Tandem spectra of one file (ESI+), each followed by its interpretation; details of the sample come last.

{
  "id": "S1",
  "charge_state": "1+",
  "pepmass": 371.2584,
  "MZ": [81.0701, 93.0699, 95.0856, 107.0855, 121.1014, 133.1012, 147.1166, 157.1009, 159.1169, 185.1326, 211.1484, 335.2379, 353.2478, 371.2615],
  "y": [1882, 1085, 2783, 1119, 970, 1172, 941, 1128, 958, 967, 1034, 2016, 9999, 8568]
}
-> Level 3: related to the [M+H-H2O]+ ion of 12-Ketolithocholic acid, CC(CCC(=O)O)C1CCC2C3CCC4CC(O)CCC4(C)C3CC(=O)C12C, with -H2 (-2.0157 Da). That gives C24H35O3+. The link is tentative. RT = 236 s.
Fragment ions: 371.2615 C24H35O3+ precursor; 353.2478 C24H33O2+; 335.2379 C24H31O+; 211.1484 C16H19+; 185.1326 C14H17+; 159.1169 C12H15+; 157.1009 C12H13+; 147.1166 C11H15+; 133.1012 C10H13+; 121.1014 C9H13+; 107.0855 C8H11+; 95.0856 C7H11+; 93.0699 C7H9+; 81.0701 C6H9+

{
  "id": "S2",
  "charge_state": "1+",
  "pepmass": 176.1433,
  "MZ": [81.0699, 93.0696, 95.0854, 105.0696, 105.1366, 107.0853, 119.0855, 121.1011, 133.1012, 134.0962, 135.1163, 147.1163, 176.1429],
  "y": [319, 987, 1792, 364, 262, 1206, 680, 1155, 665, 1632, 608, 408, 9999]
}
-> The ion is C12H18N+. Estimated probability 0.99. RT = 342 s.
Fragment ions: 176.1429 C12H18N+ precursor; 147.1163 C11H15+; 135.1163 C10H15+; 134.0962 C9H12N+; 133.1012 C10H13+; 121.1011 C9H13+; 119.0855 C9H11+; 107.0853 C8H11+; 105.0696 C8H9+; 95.0854 C7H11+; 93.0696 C7H9+; 81.0699 C6H9+

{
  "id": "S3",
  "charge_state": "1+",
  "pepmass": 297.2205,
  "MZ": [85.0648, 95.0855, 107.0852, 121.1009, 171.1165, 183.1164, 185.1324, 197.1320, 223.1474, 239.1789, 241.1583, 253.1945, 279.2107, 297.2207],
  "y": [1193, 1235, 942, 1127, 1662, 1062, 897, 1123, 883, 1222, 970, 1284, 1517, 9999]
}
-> The ion is C21H29O+. Estimated probability 0.96. RT = 288 s.
Fragment ions: 297.2207 C21H29O+ precursor; 279.2107 C21H27+; 253.1945 C19H25+; 241.1583 C17H21O+; 239.1789 C18H23+; 223.1474 C17H19+; 197.1320 C15H17+; 185.1324 C14H17+; 183.1164 C14H15+; 171.1165 C13H15+; 121.1009 C9H13+; 107.0852 C8H11+; 95.0855 C7H11+; 85.0648 C5H9O+

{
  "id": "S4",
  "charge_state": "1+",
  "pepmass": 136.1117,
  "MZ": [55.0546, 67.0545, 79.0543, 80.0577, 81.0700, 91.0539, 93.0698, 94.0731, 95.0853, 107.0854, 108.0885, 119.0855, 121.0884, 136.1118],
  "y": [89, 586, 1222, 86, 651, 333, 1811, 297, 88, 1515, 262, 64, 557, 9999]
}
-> The ion is C9H14N+. Estimated probability 1.00. RT = 306 s.
Fragment ions: 136.1118 C9H14N+ precursor; 121.0884 C8H11N+•; 107.0854 C8H11+; 95.0853 C7H11+; 93.0698 C7H9+; 91.0539 C7H7+; 81.0700 C6H9+; 79.0543 C6H7+; 67.0545 C5H7+; 55.0546 C4H7+

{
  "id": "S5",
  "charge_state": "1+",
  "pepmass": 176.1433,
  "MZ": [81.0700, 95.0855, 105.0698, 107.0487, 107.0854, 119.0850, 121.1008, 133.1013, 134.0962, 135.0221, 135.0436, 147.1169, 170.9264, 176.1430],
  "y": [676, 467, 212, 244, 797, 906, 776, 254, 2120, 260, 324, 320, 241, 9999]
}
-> The ion is C12H18N+. Estimated probability 0.99. RT = 369 s.
Fragment ions: 176.1430 C12H18N+ precursor; 147.1169 C11H15+; 134.0962 C9H12N+; 133.1013 C10H13+; 121.1008 C9H13+; 119.0850 C9H11+; 107.0854 C8H11+; 105.0698 C8H9+; 95.0855 C7H11+; 81.0700 C6H9+

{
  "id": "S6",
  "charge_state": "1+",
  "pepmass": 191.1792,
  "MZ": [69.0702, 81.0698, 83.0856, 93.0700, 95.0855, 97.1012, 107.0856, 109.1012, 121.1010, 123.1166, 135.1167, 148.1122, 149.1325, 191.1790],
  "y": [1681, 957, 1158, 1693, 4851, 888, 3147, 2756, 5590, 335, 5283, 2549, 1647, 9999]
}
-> The ion is C14H23+. Estimated probability 1.00. RT = 325 s.
Fragment ions: 191.1790 C14H23+ precursor; 149.1325 C11H17+; 135.1167 C10H15+; 123.1166 C9H15+; 121.1010 C9H13+; 109.1012 C8H13+; 107.0856 C8H11+; 97.1012 C7H13+; 95.0855 C7H11+; 93.0700 C7H9+; 83.0856 C6H11+; 81.0698 C6H9+; 69.0702 C5H9+

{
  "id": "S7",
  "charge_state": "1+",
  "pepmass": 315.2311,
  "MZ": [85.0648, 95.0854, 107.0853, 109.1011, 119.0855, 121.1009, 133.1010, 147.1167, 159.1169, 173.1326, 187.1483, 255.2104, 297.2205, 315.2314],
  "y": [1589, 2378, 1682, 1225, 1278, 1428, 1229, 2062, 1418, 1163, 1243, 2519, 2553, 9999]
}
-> The ion is C21H31O2+. Estimated probability 1.00. RT = 302 s.
Fragment ions: 315.2314 C21H31O2+ precursor; 297.2205 C21H29O+; 255.2104 C19H27+; 187.1483 C14H19+; 173.1326 C13H17+; 159.1169 C12H15+; 147.1167 C11H15+; 133.1010 C10H13+; 121.1009 C9H13+; 119.0855 C9H11+; 109.1011 C8H13+; 107.0853 C8H11+; 95.0854 C7H11+; 85.0648 C5H9O+

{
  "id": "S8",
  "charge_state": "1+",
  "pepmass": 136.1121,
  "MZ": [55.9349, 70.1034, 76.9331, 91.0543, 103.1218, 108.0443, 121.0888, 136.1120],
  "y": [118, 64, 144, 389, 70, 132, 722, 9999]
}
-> The ion is C9H14N+. Estimated probability 1.00. RT = 49 s.
Fragment ions: 136.1120 C9H14N+ precursor; 121.0888 C8H11N+•; 91.0543 C7H7+

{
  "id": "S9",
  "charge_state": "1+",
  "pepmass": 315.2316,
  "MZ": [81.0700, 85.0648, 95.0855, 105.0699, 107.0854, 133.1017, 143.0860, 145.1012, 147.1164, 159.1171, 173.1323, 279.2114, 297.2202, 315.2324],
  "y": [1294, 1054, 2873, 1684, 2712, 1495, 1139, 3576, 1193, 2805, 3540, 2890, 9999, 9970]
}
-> The ion is C21H31O2+. Estimated probability 1.00. RT = 241 s.
Chance of each structure for C21H30O2 [M+H]+: CC(=O)C1CCC2=C3CC=C4CC(O)CCC4(C)C3CCC21C: 0.24; other: 0.76
Fragment ions: 315.2324 C21H31O2+ precursor; 297.2202 C21H29O+; 279.2114 C21H27+; 173.1323 C13H17+; 159.1171 C12H15+; 147.1164 C11H15+; 145.1012 C11H13+; 143.0860 C11H11+; 133.1017 C10H13+; 107.0854 C8H11+; 105.0699 C8H9+; 95.0855 C7H11+; 85.0648 C5H9O+; 81.0700 C6H9+

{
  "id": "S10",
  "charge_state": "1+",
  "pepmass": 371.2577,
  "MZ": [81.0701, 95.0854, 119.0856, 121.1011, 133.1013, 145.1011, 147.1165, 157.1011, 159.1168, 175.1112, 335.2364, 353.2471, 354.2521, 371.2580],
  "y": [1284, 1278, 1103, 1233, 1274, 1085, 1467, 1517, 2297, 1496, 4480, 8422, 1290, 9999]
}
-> The ion is C24H35O3+. Estimated probability 1.00. RT = 288 s.
Fragment ions: 371.2580 C24H35O3+ precursor; 353.2471 C24H33O2+; 335.2364 C24H31O+; 175.1112 C12H15O+; 159.1168 C12H15+; 157.1011 C12H13+; 147.1165 C11H15+; 145.1011 C11H13+; 133.1013 C10H13+; 121.1011 C9H13+; 119.0856 C9H11+; 95.0854 C7H11+; 81.0701 C6H9+

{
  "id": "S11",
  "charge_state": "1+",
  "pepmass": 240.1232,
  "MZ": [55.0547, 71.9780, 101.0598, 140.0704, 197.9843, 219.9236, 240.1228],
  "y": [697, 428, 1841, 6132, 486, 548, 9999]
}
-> The ion is C12H18NO4+. Estimated probability 0.99. RT = 61 s.
Chance of each structure for C12H17NO4 [M+H]+: CCc1c(O)c(=O)ccn1CCCCC(=O)O (in silico): 0.17; other: 0.83
Fragment ions: 240.1228 C12H18NO4+ precursor; 140.0704 C7H10NO2+; 101.0598 C5H9O2+; 55.0547 C4H7+

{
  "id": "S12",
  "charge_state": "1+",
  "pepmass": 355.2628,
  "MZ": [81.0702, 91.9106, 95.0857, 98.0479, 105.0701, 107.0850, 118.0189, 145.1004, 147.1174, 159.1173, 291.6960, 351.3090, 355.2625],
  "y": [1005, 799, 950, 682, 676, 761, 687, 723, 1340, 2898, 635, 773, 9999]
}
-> The ion is C24H35O2+. Estimated probability 0.90. RT = 337 s.
Fragment ions: 355.2625 C24H35O2+ precursor; 159.1173 C12H15+; 147.1174 C11H15+; 145.1004 C11H13+; 107.0850 C8H11+; 105.0701 C8H9+; 95.0857 C7H11+; 81.0702 C6H9+

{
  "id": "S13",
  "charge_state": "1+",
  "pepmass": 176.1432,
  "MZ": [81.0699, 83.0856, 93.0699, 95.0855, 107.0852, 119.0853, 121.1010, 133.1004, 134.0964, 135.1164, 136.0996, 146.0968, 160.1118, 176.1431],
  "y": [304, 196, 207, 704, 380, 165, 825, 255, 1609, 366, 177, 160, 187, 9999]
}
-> The ion is C12H18N+. Estimated probability 0.99. RT = 396 s.
Fragment ions: 176.1431 C12H18N+ precursor; 160.1118 C11H14N+; 146.0968 C10H12N+; 135.1164 C10H15+; 134.0964 C9H12N+; 133.1004 C10H13+; 121.1010 C9H13+; 119.0853 C9H11+; 107.0852 C8H11+; 95.0855 C7H11+; 93.0699 C7H9+; 83.0856 C6H11+; 81.0699 C6H9+

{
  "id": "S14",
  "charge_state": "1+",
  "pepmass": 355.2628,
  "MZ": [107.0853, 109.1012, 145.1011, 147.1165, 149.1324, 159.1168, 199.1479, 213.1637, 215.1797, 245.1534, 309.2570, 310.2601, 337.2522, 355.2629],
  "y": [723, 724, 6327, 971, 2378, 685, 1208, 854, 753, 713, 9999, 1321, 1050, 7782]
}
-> The ion is C24H35O2+. Estimated probability 1.00. RT = 327 s.
Fragment ions: 355.2629 C24H35O2+ precursor; 337.2522 C24H33O+; 309.2570 C23H33+; 245.1534 C16H21O2+; 215.1797 C16H23+; 213.1637 C16H21+; 199.1479 C15H19+; 159.1168 C12H15+; 149.1324 C11H17+; 147.1165 C11H15+; 145.1011 C11H13+; 109.1012 C8H13+; 107.0853 C8H11+

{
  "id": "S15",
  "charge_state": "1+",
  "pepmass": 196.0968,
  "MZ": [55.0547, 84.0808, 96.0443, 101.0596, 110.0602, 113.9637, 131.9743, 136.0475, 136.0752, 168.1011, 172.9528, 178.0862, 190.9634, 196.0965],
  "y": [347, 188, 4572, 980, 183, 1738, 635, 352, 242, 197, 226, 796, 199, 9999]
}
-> The ion is C10H14NO3+. Estimated probability 0.97. RT = 32 s.
Chance of each structure for C10H13NO3 [M+H]+: 5-(4-oxo-1-pyridinyl)pentanoic acid, O=C(O)CCCCn1ccc(=O)cc1: 0.15; O=C([O-])CCCC[n+]1cccc(O)c1 (in silico): 0.04; other: 0.81
Fragment ions: 196.0965 C10H14NO3+ precursor; 178.0862 C10H12NO2+; 168.1011 C9H14NO2+; 136.0752 C8H10NO+; 110.0602 C6H8NO+; 101.0596 C5H9O2+; 96.0443 C5H6NO+; 84.0808 C5H10N+; 55.0547 C4H7+

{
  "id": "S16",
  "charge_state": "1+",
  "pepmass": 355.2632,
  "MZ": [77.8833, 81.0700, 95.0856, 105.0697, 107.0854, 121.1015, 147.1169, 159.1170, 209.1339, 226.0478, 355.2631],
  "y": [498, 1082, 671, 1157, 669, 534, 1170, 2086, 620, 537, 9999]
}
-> The ion is C24H35O2+. Estimated probability 0.99. RT = 246 s.
Chance of each structure: CC12CCC(O)CC1=CC(=O)C1C2CCC2(C)C(C3=CCCC3)CCC12 as [M+H]+: 0.06; CC(CCC(=O)O)C1CCC2C3=CCC4=CCCCC4(C)C3=CCC21C as [M+H]+: 0.04; 3beta,6beta-Dihydroxychol-4-en-24-oic Acid, CC(CCC(=O)O)C1CCC2C3CC(O)C4=CC(O)CCC4(C)C3CCC12C as [M+H-2H2O]+: 0.04; other: 0.86
Fragment ions: 355.2631 C24H35O2+ precursor; 159.1170 C12H15+; 147.1169 C11H15+; 121.1015 C9H13+; 107.0854 C8H11+; 105.0697 C8H9+; 95.0856 C7H11+; 81.0700 C6H9+

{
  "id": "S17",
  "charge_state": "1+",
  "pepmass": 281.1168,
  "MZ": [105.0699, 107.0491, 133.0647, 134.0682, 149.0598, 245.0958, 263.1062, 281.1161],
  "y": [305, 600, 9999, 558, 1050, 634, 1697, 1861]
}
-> The ion is C18H17O3+. Estimated probability 0.98. RT = 254 s.
Chance of each structure for C18H18O4 [M+H-H2O]+: Enterolactone, O=C1OCC(Cc2cccc(O)c2)C1Cc1cccc(O)c1: 0.30; other: 0.70
Fragment ions: 281.1161 C18H17O3+ precursor; 263.1062 C18H15O2+; 245.0958 C18H13O+; 149.0598 C9H9O2+; 133.0647 C9H9O+; 107.0491 C7H7O+

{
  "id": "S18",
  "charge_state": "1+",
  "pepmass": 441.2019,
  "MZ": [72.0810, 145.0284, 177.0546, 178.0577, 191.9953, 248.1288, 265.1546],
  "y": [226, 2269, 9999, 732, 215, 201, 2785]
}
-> Level 3: C24H28N2O6 | [M+H]+ | Diferuloyl putrescine or isomer | COc1cc(C=CC(=O)NCCCCNC(=O)C=Cc2ccc(O)c(OC)c2)ccc1O. RT = 221 s.
Fragment ions: 265.1546 C14H21N2O3+; 248.1288 C14H18NO3+; 177.0546 C10H9O3+; 145.0284 C9H5O2+

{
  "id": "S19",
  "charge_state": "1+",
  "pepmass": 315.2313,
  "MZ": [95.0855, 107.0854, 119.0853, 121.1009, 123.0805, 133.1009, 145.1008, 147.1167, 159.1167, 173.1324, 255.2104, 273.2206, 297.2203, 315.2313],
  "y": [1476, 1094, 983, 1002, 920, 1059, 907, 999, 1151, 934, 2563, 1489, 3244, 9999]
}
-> The ion is C21H31O2+. Estimated probability 1.00. RT = 287 s.
Chance of each structure: 5beta-pregn-11-ene-3,20-dione, CC(=O)C1CCC2C3CCC4CC(=O)CCC4(C)C3C=CC12C as [M+H]+: 0.37; 5beta-dihydrodeoxycorticosterone, CC12CCC(=O)CC1CCC1C2CCC2(C)C(C(=O)CO)CCC12 as [M+H-H2O]+: 0.04; other: 0.59
Fragment ions: 315.2313 C21H31O2+ precursor; 297.2203 C21H29O+; 273.2206 C19H29O+; 255.2104 C19H27+; 173.1324 C13H17+; 159.1167 C12H15+; 147.1167 C11H15+; 145.1008 C11H13+; 133.1009 C10H13+; 123.0805 C8H11O+; 121.1009 C9H13+; 119.0853 C9H11+; 107.0854 C8H11+; 95.0855 C7H11+

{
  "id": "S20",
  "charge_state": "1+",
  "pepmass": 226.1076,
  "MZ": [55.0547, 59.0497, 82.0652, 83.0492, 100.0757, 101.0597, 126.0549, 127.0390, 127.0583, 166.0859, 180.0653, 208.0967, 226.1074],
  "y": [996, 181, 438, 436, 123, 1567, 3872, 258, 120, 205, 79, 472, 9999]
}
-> Ion C11H16NO4+, likely [M+H]+ of C11H15NO4; structure open. Estimated probability 0.95. RT = 44 s.
Chance of each structure for C11H15NO4 [M+H]+: 5-(3-hydroxy-2-methyl-4-oxo-1-pyridinyl)pentanoic acid, Cc1c(O)c(=O)ccn1CCCCC(=O)O: 0.17; Cc1cc(O)cc(=O)n1CCCCC(=O)O (in silico): 0.06; other: 0.77
Fragment ions: 226.1074 C11H16NO4+ precursor; 208.0967 C11H14NO3+; 166.0859 C9H12NO2+; 127.0390 C6H7O3+; 126.0549 C6H8NO2+; 101.0597 C5H9O2+; 83.0492 C5H7O+; 82.0652 C5H8N+; 59.0497 C3H7O+; 55.0547 C4H7+

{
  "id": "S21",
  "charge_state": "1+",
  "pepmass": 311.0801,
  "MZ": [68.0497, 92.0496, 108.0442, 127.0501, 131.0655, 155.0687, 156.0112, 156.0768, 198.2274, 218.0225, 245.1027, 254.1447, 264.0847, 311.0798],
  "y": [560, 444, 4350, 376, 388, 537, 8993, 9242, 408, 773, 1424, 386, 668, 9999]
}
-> [M+H]+ of Sulfadimethoxine (C12H14N4O4S); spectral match. COc1cc(NS(=O)(=O)c2ccc(N)cc2)nc(OC)n1 The isomer Sulfadoxine (COc1ncnc(NS(=O)(=O)c2ccc(N)cc2)c1OC) fits about as well. RT = 227 s.
Fragment ions: 311.0798 C12H15N4O4S+ precursor; 245.1027 C12H13N4O2+; 218.0225 C6H8N3O4S+; 156.0768 C6H10N3O2+; 156.0112 C6H6NO2S+; 127.0501 C5H7N2O2+; 108.0442 C6H6NO+; 92.0496 C6H6N+

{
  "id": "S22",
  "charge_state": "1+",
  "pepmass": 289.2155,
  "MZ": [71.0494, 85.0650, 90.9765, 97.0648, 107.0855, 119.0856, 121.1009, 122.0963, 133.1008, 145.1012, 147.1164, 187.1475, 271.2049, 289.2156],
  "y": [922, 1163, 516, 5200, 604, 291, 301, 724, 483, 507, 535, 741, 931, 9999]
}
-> The ion is C19H29O2+. Estimated probability 1.00. RT = 244 s.
Fragment ions: 289.2156 C19H29O2+ precursor; 271.2049 C19H27O+; 187.1475 C14H19+; 147.1164 C11H15+; 145.1012 C11H13+; 133.1008 C10H13+; 121.1009 C9H13+; 119.0856 C9H11+; 107.0855 C8H11+; 97.0648 C6H9O+; 85.0650 C5H9O+; 71.0494 C4H7O+

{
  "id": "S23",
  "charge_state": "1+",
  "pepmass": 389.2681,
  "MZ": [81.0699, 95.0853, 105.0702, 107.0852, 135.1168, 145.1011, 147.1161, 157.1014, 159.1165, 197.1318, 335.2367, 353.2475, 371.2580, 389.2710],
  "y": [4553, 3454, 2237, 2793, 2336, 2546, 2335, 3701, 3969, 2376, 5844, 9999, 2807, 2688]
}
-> The ion is C24H37O4+. Likely class: Steroids and steroid derivatives. Estimated probability 1.00. RT = 287 s.
Chance of each structure: CC(CCC(=O)O)C1CCC2C3C(=O)C(O)C4CC(O)CCC4(C)C3CCC12C as [M+H-H2O]+: 0.30; 9(11),(5beta)-Cholenic acid-3alpha-ol-12-one, CC(CCC(=O)O)C1CCC2C3CCC4CC(O)CCC4(C)C3=CC(=O)C12C as [M+H]+: 0.07; 3beta-Hydroxy-11-oxo-5beta-chol-8-en-24-oic Acid, CC(CCC(=O)O)C1CCC2C3=C(C(=O)CC21C)C1(C)CCC(O)CC1CC3 as [M+H]+: 0.05; 3,6-Diketocholanic acid, CC(CCC(=O)O)C1CCC2C3CC(=O)C4CC(=O)CCC4(C)C3CCC12C as [M+H]+: 0.04; other: 0.54
Fragment ions: 389.2710 C24H37O4+ precursor; 371.2580 C24H35O3+; 353.2475 C24H33O2+; 335.2367 C24H31O+; 197.1318 C15H17+; 159.1165 C12H15+; 157.1014 C12H13+; 147.1161 C11H15+; 145.1011 C11H13+; 135.1168 C10H15+; 107.0852 C8H11+; 105.0702 C8H9+; 95.0853 C7H11+; 81.0699 C6H9+

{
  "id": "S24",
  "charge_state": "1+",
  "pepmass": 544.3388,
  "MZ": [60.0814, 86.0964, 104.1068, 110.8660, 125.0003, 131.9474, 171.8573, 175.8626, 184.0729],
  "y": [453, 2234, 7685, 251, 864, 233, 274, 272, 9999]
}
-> lysophosphatidylcholine; LPC 20:4; C28H50NO7P; [M+H]+. The chain is known only by its carbons and double bonds. RT = 366 s.
Fragment ions: 184.0729 C5H15NO4P+; 125.0003 C2H6O4P+; 104.1068 C5H14NO+; 86.0964 C5H12N+; 60.0814 C3H10N+

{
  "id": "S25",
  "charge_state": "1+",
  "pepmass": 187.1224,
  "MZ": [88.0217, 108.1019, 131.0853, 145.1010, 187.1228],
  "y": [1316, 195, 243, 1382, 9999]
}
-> Ion C12H15N2+, likely [M+H]+ of C12H14N2; structure open. Estimated probability 0.90. RT = 331 s.
Fragment ions: 187.1228 C12H15N2+ precursor; 145.1010 C11H13+; 131.0853 C10H11+

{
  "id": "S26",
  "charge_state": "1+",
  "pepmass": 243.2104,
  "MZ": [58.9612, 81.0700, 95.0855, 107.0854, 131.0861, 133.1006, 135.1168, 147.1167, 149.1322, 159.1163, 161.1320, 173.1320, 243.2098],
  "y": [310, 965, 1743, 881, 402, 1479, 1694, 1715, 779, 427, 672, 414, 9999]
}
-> The ion is C18H27+. Estimated probability 1.00. RT = 321 s.
Fragment ions: 243.2098 C18H27+ precursor; 173.1320 C13H17+; 161.1320 C12H17+; 159.1163 C12H15+; 149.1322 C11H17+; 147.1167 C11H15+; 135.1168 C10H15+; 133.1006 C10H13+; 131.0861 C10H11+; 107.0854 C8H11+; 95.0855 C7H11+; 81.0700 C6H9+

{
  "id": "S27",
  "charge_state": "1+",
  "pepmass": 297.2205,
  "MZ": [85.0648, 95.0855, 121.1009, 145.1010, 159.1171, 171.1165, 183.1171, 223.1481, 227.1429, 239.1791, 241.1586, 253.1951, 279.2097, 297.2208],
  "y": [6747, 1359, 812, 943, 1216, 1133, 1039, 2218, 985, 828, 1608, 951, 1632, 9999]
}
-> The ion is C21H29O+. Estimated probability 0.96. RT = 305 s.
Fragment ions: 297.2208 C21H29O+ precursor; 279.2097 C21H27+; 253.1951 C19H25+; 241.1586 C17H21O+; 239.1791 C18H23+; 227.1429 C16H19O+; 223.1481 C17H19+; 183.1171 C14H15+; 171.1165 C13H15+; 159.1171 C12H15+; 145.1010 C11H13+; 121.1009 C9H13+; 95.0855 C7H11+; 85.0648 C5H9O+

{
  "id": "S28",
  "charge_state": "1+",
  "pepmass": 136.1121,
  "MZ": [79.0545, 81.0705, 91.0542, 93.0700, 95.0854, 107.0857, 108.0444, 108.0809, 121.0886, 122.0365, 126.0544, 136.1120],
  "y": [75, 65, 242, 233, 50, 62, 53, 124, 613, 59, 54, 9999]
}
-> The ion is C9H14N+. Estimated probability 1.00. RT = 204 s.
Fragment ions: 136.1120 C9H14N+ precursor; 121.0886 C8H11N+•; 108.0809 C7H10N+; 107.0857 C8H11+; 95.0854 C7H11+; 93.0700 C7H9+; 91.0542 C7H7+; 81.0705 C6H9+; 79.0545 C6H7+

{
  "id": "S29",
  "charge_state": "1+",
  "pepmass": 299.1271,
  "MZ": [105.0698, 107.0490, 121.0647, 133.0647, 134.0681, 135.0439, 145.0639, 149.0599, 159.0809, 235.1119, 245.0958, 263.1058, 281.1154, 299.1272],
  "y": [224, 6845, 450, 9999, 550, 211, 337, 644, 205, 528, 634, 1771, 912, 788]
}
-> [M+H]+ of Enterolactone (C18H18O4); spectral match. O=C1OCC(Cc2cccc(O)c2)C1Cc1cccc(O)c1. RT = 255 s.
Fragment ions: 299.1272 C18H19O4+ precursor; 263.1058 C18H15O2+; 245.0958 C18H13O+; 235.1119 C17H15O+; 159.0809 C11H11O+; 149.0599 C9H9O2+; 145.0639 C10H9O+; 135.0439 C8H7O2+; 133.0647 C9H9O+; 121.0647 C8H9O+; 107.0490 C7H7O+; 105.0698 C8H9+

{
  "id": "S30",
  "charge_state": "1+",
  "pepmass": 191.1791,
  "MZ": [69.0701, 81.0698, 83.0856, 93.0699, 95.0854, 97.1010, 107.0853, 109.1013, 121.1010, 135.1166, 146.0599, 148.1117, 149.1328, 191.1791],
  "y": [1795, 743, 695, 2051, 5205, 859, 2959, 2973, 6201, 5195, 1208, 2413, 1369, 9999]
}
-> The ion is C14H23+. Estimated probability 1.00. RT = 336 s.
Fragment ions: 191.1791 C14H23+ precursor; 149.1328 C11H17+; 135.1166 C10H15+; 121.1010 C9H13+; 109.1013 C8H13+; 107.0853 C8H11+; 97.1010 C7H13+; 95.0854 C7H11+; 93.0699 C7H9+; 83.0856 C6H11+; 81.0698 C6H9+; 69.0701 C5H9+

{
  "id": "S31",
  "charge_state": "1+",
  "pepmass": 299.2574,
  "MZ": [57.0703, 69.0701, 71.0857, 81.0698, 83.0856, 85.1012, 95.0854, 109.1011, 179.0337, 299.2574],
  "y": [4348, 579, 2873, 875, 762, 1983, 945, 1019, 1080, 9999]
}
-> The ion is C18H35O3+. Estimated probability 0.99. RT = 364 s.
Fragment ions: 299.2574 C18H35O3+ precursor; 109.1011 C8H13+; 95.0854 C7H11+; 85.1012 C6H13+; 83.0856 C6H11+; 81.0698 C6H9+; 71.0857 C5H11+; 69.0701 C5H9+; 57.0703 C4H9+

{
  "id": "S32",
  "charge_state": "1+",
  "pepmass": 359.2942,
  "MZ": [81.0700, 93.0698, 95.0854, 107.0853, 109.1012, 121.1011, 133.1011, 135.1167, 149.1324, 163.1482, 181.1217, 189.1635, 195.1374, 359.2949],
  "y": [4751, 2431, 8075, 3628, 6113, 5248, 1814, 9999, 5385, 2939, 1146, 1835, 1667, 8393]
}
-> Neutral formula C24H40O3 ([M+H-H2O]+); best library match Lithocholic acid, SMILES CC(CCC(=O)O)C1CCC2C3CCC4CC(O)CCC4(C)C3CCC12C. Regioisomers cannot be ruled out by MS2. RT = 407 s.
Fragment ions: 359.2949 C24H39O2+ precursor; 195.1374 C12H19O2+; 189.1635 C14H21+; 181.1217 C11H17O2+; 163.1482 C12H19+; 149.1324 C11H17+; 135.1167 C10H15+; 133.1011 C10H13+; 121.1011 C9H13+; 109.1012 C8H13+; 107.0853 C8H11+; 95.0854 C7H11+; 93.0698 C7H9+; 81.0700 C6H9+

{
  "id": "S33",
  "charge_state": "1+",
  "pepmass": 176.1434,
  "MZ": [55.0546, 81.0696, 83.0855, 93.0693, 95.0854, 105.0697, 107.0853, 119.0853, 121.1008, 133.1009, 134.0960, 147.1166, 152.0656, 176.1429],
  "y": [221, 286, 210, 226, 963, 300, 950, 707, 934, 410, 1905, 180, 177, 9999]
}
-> The ion is C12H18N+. Estimated probability 0.99. RT = 385 s.
Fragment ions: 176.1429 C12H18N+ precursor; 147.1166 C11H15+; 134.0960 C9H12N+; 133.1009 C10H13+; 121.1008 C9H13+; 119.0853 C9H11+; 107.0853 C8H11+; 105.0697 C8H9+; 95.0854 C7H11+; 93.0693 C7H9+; 83.0855 C6H11+; 81.0696 C6H9+; 55.0546 C4H7+

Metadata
Sample origin: Rattus norvegicus
Instrument: Q Exactive
Extract: 50% MeOH
Material: cecum
Setting: site MI
Method: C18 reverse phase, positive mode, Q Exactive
Data set: CMI - SEED - Cecum Metabolomics
Repository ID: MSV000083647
